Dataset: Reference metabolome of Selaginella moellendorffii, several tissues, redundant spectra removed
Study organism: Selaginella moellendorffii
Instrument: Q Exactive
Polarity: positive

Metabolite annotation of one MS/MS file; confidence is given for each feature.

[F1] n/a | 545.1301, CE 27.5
tall, 40-100%: 297.076 [C17H13O5+]
medium, 10-40%: 545.130 [C26H25O13+ precursor]
Identity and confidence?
Ion formula C26H25O13+; adduct and structure open.

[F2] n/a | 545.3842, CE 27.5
tall, 40-100%: 545.385 [C33H53O6+ precursor]
medium, 10-40%: 527.373 [C33H51O5+] / 81.071 [C6H9+] / 67.055 [C5H7+] / 95.086 [C7H11+] / 93.071 [C7H9+] / 107.086 [C8H11+] / 81.034 [C5H5O+] / 97.102 [C7H13+] / 119.086 [C9H11+] / 109.102 [C8H13+] / 79.055 [C6H7+] / 267.159 [C15H23O4+] / 83.086 [C6H11+]
Best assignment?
Ion formula C33H53O6+; adduct and structure open.

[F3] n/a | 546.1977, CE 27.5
tall, 40-100%: 219.065 [C12H11O4+] / 546.197 [C27H32NO11+ precursor] / 264.087 [C13H14NO5+]
medium, 10-40%: 247.060 [C13H11O5+] / 246.076 [C13H12NO4+] / 229.050 [C13H9O4+]
short, 0-10%: 147.044 [C9H7O2+] / 175.076 [C11H11O2+] / 201.055 [C12H9O3+] / 147.080 [C10H11O+] / 236.093 [C12H14NO4+]
Identity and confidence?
Formula only (level 4): ion C27H32NO11+; adduct uncertain.

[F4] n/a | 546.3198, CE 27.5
tall, 40-100%: 405.300 [C25H41O4+]
medium, 10-40%: 179.143 [C12H19O+] / 546.319 [C27H49NO8P+ precursor] / 331.262 / 123.081 [C8H11O+] / 95.086 [C7H11+] / 81.071 [C6H9+]
short, 0-10%: 119.086 [C9H11+] / 133.102 [C10H13+] / 147.117 [C11H15+] / 107.086 [C8H11+] / 109.065 [C7H9O+] / 503.277 [C25H44O8P+] / 121.102 [C9H13+]
What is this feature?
Ion formula C27H49NO8P+; adduct and structure open. Likely class: Glycerophospholipids.

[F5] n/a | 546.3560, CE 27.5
tall, 40-100%: 184.073 [C5H15NO4P+] / 104.108 [C5H14NO+] / 546.356 [C28H53NO7P+ precursor] / 86.097 [C5H12N+]
medium, 10-40%: 125.000 [C2H6O4P+] / 60.082 [C3H10N+]
short, 0-10%: 528.346 [C28H51NO6P+]
What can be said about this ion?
Level 3: LPC 20:3 | C28H52NO7P | [M+H]+. The chain is known only by its carbons and double bonds.
